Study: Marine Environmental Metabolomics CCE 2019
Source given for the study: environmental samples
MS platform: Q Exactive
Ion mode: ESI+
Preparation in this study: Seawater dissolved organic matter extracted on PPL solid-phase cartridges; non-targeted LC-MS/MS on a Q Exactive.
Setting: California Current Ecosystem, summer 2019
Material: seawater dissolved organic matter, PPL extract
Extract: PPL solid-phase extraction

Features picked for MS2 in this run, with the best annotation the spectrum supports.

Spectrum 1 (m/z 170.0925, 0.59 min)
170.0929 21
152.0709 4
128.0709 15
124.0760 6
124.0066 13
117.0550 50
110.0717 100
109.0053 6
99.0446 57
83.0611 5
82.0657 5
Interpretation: C7H12N3O2+; most likely C7H11N3O2 as [M+H]+. No structure assigned. (p = 0.95).
Fragment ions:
- 82.0657 = C5H8N+ (C2H4N2O2 lost)
- 83.0611 = C4H7N2+ (C3H5NO2 lost)
- 99.0446 = C5H7O2+ (C2H5N3 lost)
- 110.0717 = C5H8N3+ (C2H4O2 lost)
- 128.0709 = C6H10NO2+ (CH2N2 lost)
- 170.0929 = C7H12N3O2+ precursor
Candidates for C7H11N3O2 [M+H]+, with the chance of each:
- Histidine methyl ester, COC(=O)C(N)Cc1c[nH]cn1, p=0.07
- CC(=O)OC(N)Cc1cnc[nH]1 (in silico), p=0.05
- something else, p=0.88

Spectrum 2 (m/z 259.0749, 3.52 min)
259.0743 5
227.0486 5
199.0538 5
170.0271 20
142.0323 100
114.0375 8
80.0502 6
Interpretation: C10H15N2O4S+; most likely C10H14N2O4S as [M+H]+. No structure assigned. Likely class: Carboxylic acids and derivatives. (p = 0.98).
Fragment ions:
- 80.0502 = C5H6N+
- 114.0375 = C5H8NS+
- 142.0323 = C6H8NOS+
- 170.0271 = C7H8NO2S+ (C3H7NO2 lost)
- 199.0538 = C8H11N2O2S+ (C2H4O2 lost)
- 227.0486 = C9H11N2O3S+ (CH4O lost)
- 259.0743 = C10H15N2O4S+ precursor

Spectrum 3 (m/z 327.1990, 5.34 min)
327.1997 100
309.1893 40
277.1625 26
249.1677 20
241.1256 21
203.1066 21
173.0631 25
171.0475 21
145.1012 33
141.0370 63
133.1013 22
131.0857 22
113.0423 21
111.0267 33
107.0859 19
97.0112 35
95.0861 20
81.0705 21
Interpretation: The ion is C18H31O3S+. (p = 0.95).
Fragment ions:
- 81.0705 = C6H9+
- 95.0861 = C7H11+
- 97.0112 = C5H5S+
- 107.0859 = C8H11+
- 111.0267 = C6H7S+
- 113.0423 = C6H9S+
- 131.0857 = C10H11+
- 133.1013 = C10H13+
- 141.0370 = C7H9OS+
- 145.1012 = C11H13+
- 171.0475 = C8H11O2S+
- 173.0631 = C8H13O2S+
- 241.1256 = C13H21O2S+ (C5H10O lost)
- 249.1677 = C16H25S+ (C2H6O3 lost)
- 277.1625 = C17H25OS+ (CH6O2 lost)
- 309.1893 = C18H29O2S+ (H2O lost)
- 327.1997 = C18H31O3S+ precursor

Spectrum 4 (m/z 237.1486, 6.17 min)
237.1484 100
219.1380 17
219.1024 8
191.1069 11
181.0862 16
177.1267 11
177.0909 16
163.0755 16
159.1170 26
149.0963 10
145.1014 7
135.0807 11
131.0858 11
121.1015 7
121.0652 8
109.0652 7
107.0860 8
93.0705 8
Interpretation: Level 3: related to the [M+H]+ ion of Zerumbone epoxide, CC1=CCCC2(C)OC2CC(C)(C)C=CC1=O, with +O -CH2 (+1.9793 Da). Likely C14H20O3, observed as [M+H]+. The link is tentative.
Fragment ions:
- 107.0860 = C8H11+
- 109.0652 = C7H9O+
- 121.0652 = C8H9O+
- 121.1015 = C9H13+
- 131.0858 = C10H11+
- 135.0807 = C9H11O+
- 145.1014 = C11H13+ (C3H8O3 lost)
- 149.0963 = C10H13O+ (C4H8O2 lost)
- 159.1170 = C12H15+ (C2H6O3 lost)
- 163.0755 = C10H11O2+ (C4H10O lost)
- 177.0909 = C11H13O2+ (C3H8O lost)
- 181.0862 = C10H13O3+ (C4H8 lost)
- 191.1069 = C12H15O2+ (C2H6O lost)
- 219.1380 = C14H19O2+ (H2O lost)
- 237.1484 = C14H21O3+ precursor

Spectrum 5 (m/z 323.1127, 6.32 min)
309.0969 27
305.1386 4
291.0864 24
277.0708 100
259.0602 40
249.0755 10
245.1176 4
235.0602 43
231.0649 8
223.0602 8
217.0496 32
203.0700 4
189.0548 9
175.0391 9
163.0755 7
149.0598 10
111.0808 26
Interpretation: The ion is C16H19O7+. (p = 1.00).
Fragment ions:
- 111.0808 = C7H11O+
- 149.0598 = C9H9O2+
- 163.0755 = C10H11O2+
- 175.0391 = C10H7O3+
- 189.0548 = C11H9O3+
- 203.0700 = C12H11O3+
- 217.0496 = C12H9O4+
- 223.0602 = C11H11O5+
- 231.0649 = C13H11O4+ (C3H8O3 lost)
- 235.0602 = C12H11O5+ (C4H8O2 lost)
- 245.1176 = C15H17O3+ (CH2O4 lost)
- 249.0755 = C13H13O5+ (C3H6O2 lost)
- 259.0602 = C14H11O5+ (C2H8O2 lost)
- 277.0708 = C14H13O6+ (C2H6O lost)
- 291.0864 = C15H15O6+ (CH4O lost)
- 309.0969 = C15H17O7+ (CH2 lost)

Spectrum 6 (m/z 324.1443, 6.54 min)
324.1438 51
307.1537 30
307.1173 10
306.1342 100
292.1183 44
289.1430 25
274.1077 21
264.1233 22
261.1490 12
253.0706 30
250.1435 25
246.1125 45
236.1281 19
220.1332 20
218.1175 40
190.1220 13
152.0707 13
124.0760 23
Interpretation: C16H22NO6+; most likely C16H21NO6 as [M+H]+. No structure assigned. (p = 0.87).
Fragment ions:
- 124.0760 = C7H10NO+
- 152.0707 = C8H10NO2+
- 218.1175 = C13H16NO2+
- 220.1332 = C13H18NO2+
- 236.1281 = C13H18NO3+ (C3H4O3 lost)
- 246.1125 = C14H16NO3+ (C2H6O3 lost)
- 250.1435 = C14H20NO3+ (C2H2O3 lost)
- 253.0706 = C12H13O6+ (C4H9N lost)
- 264.1233 = C14H18NO4+ (C2H4O2 lost)
- 274.1077 = C15H16NO4+ (CH6O2 lost)
- 292.1183 = C15H18NO5+ (CH4O lost)
- 306.1342 = C16H20NO5+ (H2O lost)
- 307.1173 = C16H19O6+ (NH3 lost)
- 324.1438 = C16H22NO6+ precursor

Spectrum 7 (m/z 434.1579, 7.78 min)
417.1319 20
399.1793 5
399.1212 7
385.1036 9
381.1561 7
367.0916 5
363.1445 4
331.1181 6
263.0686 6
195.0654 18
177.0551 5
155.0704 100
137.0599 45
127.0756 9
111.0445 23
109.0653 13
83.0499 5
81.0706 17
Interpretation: C19H29ClNO8+; most likely C19H25ClO8 as [M+NH4]+. No structure assigned. (p = 0.90).
Fragment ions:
- 81.0706 = C6H9+
- 83.0499 = C5H7O+
- 109.0653 = C7H9O+
- 111.0445 = C6H7O2+
- 127.0756 = C7H11O2+
- 137.0599 = C8H9O2+
- 155.0704 = C8H11O3+
- 177.0551 = C10H9O3+
- 195.0654 = C10H11O4+
- 263.0686 = C11H16ClO5+
- 399.1212 = C19H24ClO7+ (H2O + NH3 lost)
- 417.1319 = C19H26ClO8+ (NH3 lost)

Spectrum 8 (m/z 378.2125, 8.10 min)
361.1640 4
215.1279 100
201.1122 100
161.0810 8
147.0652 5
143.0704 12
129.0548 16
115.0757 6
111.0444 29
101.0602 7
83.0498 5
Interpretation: C17H32NO8+; most likely C17H28O8 as [M+NH4]+. No structure assigned. Likely class: Carboxylic acids and derivatives. (p = 1.00).
Fragment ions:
- 83.0498 = C5H7O+
- 101.0602 = C5H9O2+
- 111.0444 = C6H7O2+
- 115.0757 = C6H11O2+
- 129.0548 = C6H9O3+
- 143.0704 = C7H11O3+
- 147.0652 = C6H11O4+
- 161.0810 = C7H13O4+
- 201.1122 = C10H17O4+
- 215.1279 = C11H19O4+

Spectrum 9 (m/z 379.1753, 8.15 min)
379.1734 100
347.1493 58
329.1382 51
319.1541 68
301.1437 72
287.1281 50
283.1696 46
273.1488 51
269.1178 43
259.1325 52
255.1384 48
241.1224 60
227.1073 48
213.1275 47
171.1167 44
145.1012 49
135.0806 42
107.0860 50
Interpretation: Unknown.

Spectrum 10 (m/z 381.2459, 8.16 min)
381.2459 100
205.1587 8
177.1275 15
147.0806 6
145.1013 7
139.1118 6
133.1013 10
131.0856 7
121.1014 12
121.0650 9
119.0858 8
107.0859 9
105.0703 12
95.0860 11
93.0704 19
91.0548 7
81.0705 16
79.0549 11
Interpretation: Precursor ion composition C22H37O3S+; no structure assigned.
Fragment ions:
- 79.0549 = C6H7+
- 81.0705 = C6H9+
- 91.0548 = C7H7+
- 93.0704 = C7H9+
- 95.0860 = C7H11+
- 105.0703 = C8H9+
- 107.0859 = C8H11+
- 119.0858 = C9H11+
- 121.0650 = C8H9O+
- 121.1014 = C9H13+
- 131.0856 = C10H11+
- 133.1013 = C10H13+
- 139.1118 = C9H15O+
- 145.1013 = C11H13+
- 147.0806 = C10H11O+
- 177.1275 = C12H17O+
- 205.1587 = C14H21O+
- 381.2459 = C22H37O3S+ precursor

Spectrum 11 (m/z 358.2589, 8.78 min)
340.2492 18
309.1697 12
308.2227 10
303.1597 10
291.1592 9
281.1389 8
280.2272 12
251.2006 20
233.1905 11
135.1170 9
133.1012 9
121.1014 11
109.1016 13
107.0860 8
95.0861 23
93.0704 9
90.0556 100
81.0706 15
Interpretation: C19H36NO5+; most likely C19H35NO5 as [M+H]+. No structure assigned. Likely class: Carboxylic acids and derivatives. (p = 0.94).
Fragment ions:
- 81.0706 = C6H9+
- 90.0556 = C3H8NO2+
- 93.0704 = C7H9+
- 95.0861 = C7H11+
- 107.0860 = C8H11+
- 109.1016 = C8H13+
- 121.1014 = C9H13+
- 133.1012 = C10H13+
- 135.1170 = C10H15+
- 233.1905 = C16H25O+
- 251.2006 = C16H27O2+
- 280.2272 = C17H30NO2+ (C2H6O3 lost)
- 308.2227 = C18H30NO3+ (CH6O2 lost)
- 340.2492 = C19H34NO4+ (H2O lost)

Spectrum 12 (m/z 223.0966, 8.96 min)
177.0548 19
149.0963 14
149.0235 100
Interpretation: The ion is C12H15O4+. (p = 1.00).
Fragment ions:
- 149.0235 = C8H5O3+ (C4H10O lost)
- 149.0963 = C10H13O+ (C2H2O3 lost)
- 177.0548 = C10H9O3+ (C2H6O lost)

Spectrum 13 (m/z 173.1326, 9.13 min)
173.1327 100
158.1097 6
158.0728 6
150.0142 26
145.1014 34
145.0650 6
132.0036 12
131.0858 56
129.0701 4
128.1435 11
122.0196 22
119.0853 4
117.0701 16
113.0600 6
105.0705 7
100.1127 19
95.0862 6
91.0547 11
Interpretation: The ion is C13H17+. (p = 0.95).
Fragment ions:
- 91.0547 = C7H7+ (C6H10 lost)
- 95.0862 = C7H11+ (C6H6 lost)
- 105.0705 = C8H9+ (C5H8 lost)
- 117.0701 = C9H9+ (C4H8 lost)
- 119.0853 = C9H11+ (C4H6 lost)
- 129.0701 = C10H9+ (C3H8 lost)
- 131.0858 = C10H11+ (C3H6 lost)
- 145.1014 = C11H13+ (C2H4 lost)
- 158.1097 = C12H14+•
- 173.1327 = C13H17+ precursor
Candidates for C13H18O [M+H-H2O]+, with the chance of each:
- 1,4,4-trimethyl-2,3-dihydronaphthalen-1-ol, CC1(C)CCC(C)(O)c2ccccc21, p=0.08
- 2-(5,6,7,8-tetrahydronaphthalen-2-yl)propan-2-ol, CC(C)(O)c1ccc2c(c1)CCCC2, p=0.04
- 2-(5,6,7,8-tetrahydronaphthalen-1-yl)propan-2-ol, CC(C)(O)c1cccc2c1CCCC2, p=0.03
- something else, p=0.85

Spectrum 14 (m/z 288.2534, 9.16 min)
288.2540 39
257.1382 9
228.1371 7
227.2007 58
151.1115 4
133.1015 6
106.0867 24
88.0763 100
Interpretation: C16H34NO3+; most likely C16H33NO3 as [M+H]+. No structure assigned. Likely class: Fatty Acyls. (p = 0.96).
Fragment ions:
- 88.0763 = C4H10NO+
- 106.0867 = C4H12NO2+
- 133.1015 = C10H13+
- 151.1115 = C10H15O+
- 227.2007 = C14H27O2+ (C2H7NO lost)
- 288.2540 = C16H34NO3+ precursor

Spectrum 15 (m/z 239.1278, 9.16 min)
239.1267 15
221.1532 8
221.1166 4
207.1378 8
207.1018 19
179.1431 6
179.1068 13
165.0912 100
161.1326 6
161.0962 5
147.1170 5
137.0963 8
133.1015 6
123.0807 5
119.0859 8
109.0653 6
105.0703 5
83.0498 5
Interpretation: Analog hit: Methyl jasmonate | CCC=CCC1C(=O)CCC1CC(=O)OC | [M+H]+ | delta +13.9793 | +O -H2. Ion C13H19O4+, neutral C13H18O4. The formula is firmer than the structure.
Fragment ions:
- 83.0498 = C5H7O+
- 105.0703 = C8H9+
- 109.0653 = C7H9O+
- 119.0859 = C9H11+
- 123.0807 = C8H11O+
- 133.1015 = C10H13+
- 137.0963 = C9H13O+
- 147.1170 = C11H15+ (C2H4O4 lost)
- 161.0962 = C11H13O+ (C2H6O3 lost)
- 161.1326 = C12H17+ (CH2O4 lost)
- 165.0912 = C10H13O2+ (C3H6O2 lost)
- 179.1068 = C11H15O2+ (C2H4O2 lost)
- 207.1018 = C12H15O3+ (CH4O lost)
- 239.1267 = C13H19O4+ precursor

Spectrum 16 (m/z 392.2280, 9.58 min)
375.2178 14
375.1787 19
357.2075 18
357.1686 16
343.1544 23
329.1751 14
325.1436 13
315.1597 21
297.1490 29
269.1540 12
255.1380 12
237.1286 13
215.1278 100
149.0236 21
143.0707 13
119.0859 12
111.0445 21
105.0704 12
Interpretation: C18H34NO8+; most likely C18H30O8 as [M+NH4]+. No structure assigned. (p = 0.97).
Fragment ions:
- 105.0704 = C8H9+
- 111.0445 = C6H7O2+
- 119.0859 = C9H11+
- 143.0707 = C7H11O3+
- 149.0236 = C8H5O3+
- 215.1278 = C11H19O4+

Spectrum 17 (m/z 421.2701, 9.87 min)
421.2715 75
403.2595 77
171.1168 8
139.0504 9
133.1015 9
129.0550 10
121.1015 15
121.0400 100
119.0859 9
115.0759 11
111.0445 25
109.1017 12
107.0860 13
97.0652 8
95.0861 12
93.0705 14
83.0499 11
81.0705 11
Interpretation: The ion is best explained as C23H37N2O5+.
Fragment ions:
- 81.0705 = C6H9+
- 83.0499 = C5H7O+
- 93.0705 = C7H9+
- 95.0861 = C7H11+
- 97.0652 = C6H9O+
- 107.0860 = C8H11+
- 109.1017 = C8H13+
- 111.0445 = C6H7O2+
- 115.0759 = C6H11O2+
- 119.0859 = C9H11+
- 121.0400 = C6H5N2O+
- 121.1015 = C9H13+
- 129.0550 = C6H9O3+
- 133.1015 = C10H13+
- 139.0504 = C6H7N2O2+
- 171.1168 = C13H15+
- 403.2595 = C23H35N2O4+ (H2O lost)
- 421.2715 = C23H37N2O5+ precursor

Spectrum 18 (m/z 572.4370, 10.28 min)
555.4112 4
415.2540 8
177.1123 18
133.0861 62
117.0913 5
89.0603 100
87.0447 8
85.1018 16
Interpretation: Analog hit: Polidocanol | CCCCCCCCCCCCOCCOCCOCCOCCOCCOCCOCCOCCOCCO | [M+NH4]+ | delta -28.0313 | -C2H4. So [M+NH4]+ of C28H58O10. The scaffold is a hypothesis.
Fragment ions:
- 85.1018 = C6H13+
- 87.0447 = C4H7O2+
- 89.0603 = C4H9O2+
- 117.0913 = C6H13O2+
- 133.0861 = C6H13O3+
- 177.1123 = C8H17O4+
- 415.2540 = C18H39O10+
- 555.4112 = C28H59O10+ (NH3 lost)

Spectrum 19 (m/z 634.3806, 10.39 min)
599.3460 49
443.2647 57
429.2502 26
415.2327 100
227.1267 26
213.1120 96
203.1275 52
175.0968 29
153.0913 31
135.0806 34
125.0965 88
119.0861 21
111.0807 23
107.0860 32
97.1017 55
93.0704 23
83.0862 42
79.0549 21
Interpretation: C31H56NO12+; most likely C31H52O12 as [M+NH4]+. No structure assigned. (p = 0.99).
Fragment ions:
- 79.0549 = C6H7+
- 83.0862 = C6H11+
- 93.0704 = C7H9+
- 97.1017 = C7H13+
- 107.0860 = C8H11+
- 111.0807 = C7H11O+
- 119.0861 = C9H11+
- 125.0965 = C8H13O+
- 135.0806 = C9H11O+
- 153.0913 = C9H13O2+
- 175.0968 = C8H15O4+
- 203.1275 = C10H19O4+
- 213.1120 = C11H17O4+
- 415.2327 = C21H35O8+
- 429.2502 = C22H37O8+
- 443.2647 = C23H39O8+
- 599.3460 = C31H51O11+ (H2O + NH3 lost)

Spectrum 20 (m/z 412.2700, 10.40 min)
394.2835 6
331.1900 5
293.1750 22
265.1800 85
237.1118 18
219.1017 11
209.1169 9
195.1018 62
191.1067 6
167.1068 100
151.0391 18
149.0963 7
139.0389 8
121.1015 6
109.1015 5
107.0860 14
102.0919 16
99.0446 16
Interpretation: C22H38NO6+; most likely C22H34O6 as [M+NH4]+. No structure assigned. (p = 0.93).
Fragment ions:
- 99.0446 = C5H7O2+
- 107.0860 = C8H11+
- 109.1015 = C8H13+
- 121.1015 = C9H13+
- 139.0389 = C7H7O3+
- 149.0963 = C10H13O+
- 151.0391 = C8H7O3+
- 167.1068 = C10H15O2+
- 191.1067 = C12H15O2+
- 195.1018 = C11H15O3+
- 209.1169 = C12H17O3+
- 219.1017 = C13H15O3+
- 265.1800 = C16H25O3+
- 293.1750 = C17H25O4+

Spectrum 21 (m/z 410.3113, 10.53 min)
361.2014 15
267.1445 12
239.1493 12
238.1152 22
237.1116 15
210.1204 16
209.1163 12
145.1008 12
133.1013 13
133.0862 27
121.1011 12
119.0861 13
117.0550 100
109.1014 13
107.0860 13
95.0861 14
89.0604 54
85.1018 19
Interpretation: C20H44NO7+; most likely C20H40O7 as [M+NH4]+. No structure assigned. (p = 0.95).
Fragment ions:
- 85.1018 = C6H13+
- 89.0604 = C4H9O2+
- 95.0861 = C7H11+
- 107.0860 = C8H11+
- 109.1014 = C8H13+
- 117.0550 = C5H9O3+
- 119.0861 = C9H11+
- 121.1011 = C9H13+
- 133.0862 = C6H13O3+
- 133.1013 = C10H13+
- 145.1008 = C11H13+
- 239.1493 = C10H23O6+
- 267.1445 = C11H23O7+

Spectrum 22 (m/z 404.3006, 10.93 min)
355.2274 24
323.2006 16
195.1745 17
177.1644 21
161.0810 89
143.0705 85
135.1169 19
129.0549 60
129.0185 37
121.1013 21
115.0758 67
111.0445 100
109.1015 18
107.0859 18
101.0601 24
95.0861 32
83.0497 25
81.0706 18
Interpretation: C21H42NO6+; most likely C21H38O6 as [M+NH4]+. No structure assigned. (p = 0.96).
Fragment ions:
- 81.0706 = C6H9+
- 83.0497 = C5H7O+
- 95.0861 = C7H11+
- 101.0601 = C5H9O2+
- 107.0859 = C8H11+
- 109.1015 = C8H13+
- 111.0445 = C6H7O2+
- 115.0758 = C6H11O2+
- 121.1013 = C9H13+
- 129.0185 = C5H5O4+
- 129.0549 = C6H9O3+
- 135.1169 = C10H15+
- 143.0705 = C7H11O3+
- 161.0810 = C7H13O4+
- 177.1644 = C13H21+
- 195.1745 = C13H23O+

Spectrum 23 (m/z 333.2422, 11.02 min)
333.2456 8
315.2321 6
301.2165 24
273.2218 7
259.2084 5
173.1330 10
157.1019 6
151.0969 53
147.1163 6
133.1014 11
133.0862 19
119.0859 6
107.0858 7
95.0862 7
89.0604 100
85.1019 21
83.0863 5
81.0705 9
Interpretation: The ion is C21H33O3+. (p = 0.99).
Fragment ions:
- 81.0705 = C6H9+
- 83.0863 = C6H11+
- 85.1019 = C6H13+
- 95.0862 = C7H11+
- 107.0858 = C8H11+
- 119.0859 = C9H11+
- 133.1014 = C10H13+
- 157.1019 = C12H13+
- 173.1330 = C13H17+
- 273.2218 = C19H29O+ (C2H4O2 lost)
- 301.2165 = C20H29O2+ (CH4O lost)
- 315.2321 = C21H31O2+ (H2O lost)
- 333.2456 = C21H33O3+ precursor

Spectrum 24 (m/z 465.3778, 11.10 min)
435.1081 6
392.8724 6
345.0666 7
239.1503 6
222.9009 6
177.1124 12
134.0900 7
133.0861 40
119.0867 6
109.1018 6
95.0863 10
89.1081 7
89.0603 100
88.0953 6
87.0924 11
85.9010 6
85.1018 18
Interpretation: C25H53O7+; most likely C25H52O7 as [M+H]+. No structure assigned. Likely class: Organooxygen compounds. (p = 0.93).
Fragment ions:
- 85.1018 = C6H13+
- 95.0863 = C7H11+
- 109.1018 = C8H13+
- 119.0867 = C9H11+
- 239.1503 = C10H23O6+
Candidates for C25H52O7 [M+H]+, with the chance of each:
- CCCCCCCCCCCCCOCCOCCOCCOCCOCCOCCO, p=0.30
- CC(C)CCCCCCCCCCOCCOCCOCCOCCOCCOCCO, p=0.05
- something else, p=0.65

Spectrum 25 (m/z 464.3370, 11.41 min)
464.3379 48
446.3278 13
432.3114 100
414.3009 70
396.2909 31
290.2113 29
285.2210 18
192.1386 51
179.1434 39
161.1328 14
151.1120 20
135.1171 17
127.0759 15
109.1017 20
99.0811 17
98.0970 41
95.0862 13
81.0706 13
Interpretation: C27H46NO5+; most likely C27H45NO5 as [M+H]+. No structure assigned. (p = 0.84).
Fragment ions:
- 81.0706 = C6H9+
- 95.0862 = C7H11+
- 98.0970 = C6H12N+
- 99.0811 = C6H11O+
- 109.1017 = C8H13+
- 127.0759 = C7H11O2+
- 135.1171 = C10H15+
- 151.1120 = C10H15O+
- 161.1328 = C12H17+
- 179.1434 = C12H19O+
- 192.1386 = C12H18NO+
- 285.2210 = C20H29O+
- 290.2113 = C18H28NO2+
- 396.2909 = C26H38NO2+ (CH8O3 lost)
- 414.3009 = C26H40NO3+ (CH6O2 lost)
- 432.3114 = C26H42NO4+ (CH4O lost)
- 446.3278 = C27H44NO4+ (H2O lost)
- 464.3379 = C27H46NO5+ precursor

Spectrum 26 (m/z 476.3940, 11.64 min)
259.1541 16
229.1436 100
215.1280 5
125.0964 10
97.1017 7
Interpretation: C26H54NO6+; most likely C26H50O6 as [M+NH4]+. No structure assigned. Likely class: Fatty Acyls. (p = 0.97).
Fragment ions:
- 97.1017 = C7H13+
- 125.0964 = C8H13O+
- 215.1280 = C11H19O4+
- 229.1436 = C12H21O4+
- 259.1541 = C13H23O5+

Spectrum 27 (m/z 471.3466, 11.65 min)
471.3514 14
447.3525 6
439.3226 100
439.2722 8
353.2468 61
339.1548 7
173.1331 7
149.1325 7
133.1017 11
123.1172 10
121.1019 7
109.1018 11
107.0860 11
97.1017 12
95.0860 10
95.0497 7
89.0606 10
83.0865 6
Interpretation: The ion is C30H47O4+. (p = 0.96).
Fragment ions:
- 83.0865 = C6H11+
- 95.0497 = C6H7O+
- 95.0860 = C7H11+
- 97.1017 = C7H13+
- 107.0860 = C8H11+
- 109.1018 = C8H13+
- 121.1019 = C9H13+
- 123.1172 = C9H15+
- 133.1017 = C10H13+
- 149.1325 = C11H17+
- 173.1331 = C13H17+
- 439.3226 = C29H43O3+ (CH4O lost)
- 471.3514 = C30H47O4+ precursor
Candidates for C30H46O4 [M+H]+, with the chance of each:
- Sinocalycanchinensin B, C=CC1CCC2C3(C)CCC(C(C)CCC=C(C)C(=O)O)C3(C)CCC23CC13CCC(=O)OC, p=0.06
- COC(=O)CCC1(C)C(C(C)=O)CC=C2C1CCC1(C)C(C(C)CC(=O)C=C(C)C)CCC21C, p=0.05
- something else, p=0.89

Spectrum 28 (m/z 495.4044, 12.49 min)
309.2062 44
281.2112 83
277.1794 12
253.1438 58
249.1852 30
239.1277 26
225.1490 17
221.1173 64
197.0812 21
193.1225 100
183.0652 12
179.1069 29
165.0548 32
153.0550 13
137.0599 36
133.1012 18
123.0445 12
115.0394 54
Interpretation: Ion formula probably C30H55O5+. (p = 0.79).
Fragment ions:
- 115.0394 = C5H7O3+
- 123.0445 = C7H7O2+
- 133.1012 = C10H13+
- 137.0599 = C8H9O2+
- 153.0550 = C8H9O3+
- 165.0548 = C9H9O3+
- 179.1069 = C11H15O2+
- 183.0652 = C9H11O4+
- 193.1225 = C12H17O2+
- 197.0812 = C10H13O4+
- 221.1173 = C13H17O3+
- 225.1490 = C13H21O3+
- 239.1277 = C13H19O4+
- 249.1852 = C16H25O2+
- 253.1438 = C14H21O4+
- 281.2112 = C17H29O3+
- 309.2062 = C18H29O4+

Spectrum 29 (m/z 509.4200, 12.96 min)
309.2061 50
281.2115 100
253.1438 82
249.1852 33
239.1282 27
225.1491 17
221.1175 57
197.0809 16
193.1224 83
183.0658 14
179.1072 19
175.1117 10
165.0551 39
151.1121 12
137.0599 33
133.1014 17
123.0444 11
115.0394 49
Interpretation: Ion formula probably C31H57O5+. (p = 0.69).
Fragment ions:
- 115.0394 = C5H7O3+
- 123.0444 = C7H7O2+
- 133.1014 = C10H13+
- 137.0599 = C8H9O2+
- 151.1121 = C10H15O+
- 165.0551 = C9H9O3+
- 175.1117 = C12H15O+
- 179.1072 = C11H15O2+
- 183.0658 = C9H11O4+
- 193.1224 = C12H17O2+
- 197.0809 = C10H13O4+
- 221.1175 = C13H17O3+
- 225.1491 = C13H21O3+
- 239.1282 = C13H19O4+
- 249.1852 = C16H25O2+
- 253.1438 = C14H21O4+
- 281.2115 = C17H29O3+
- 309.2061 = C18H29O4+
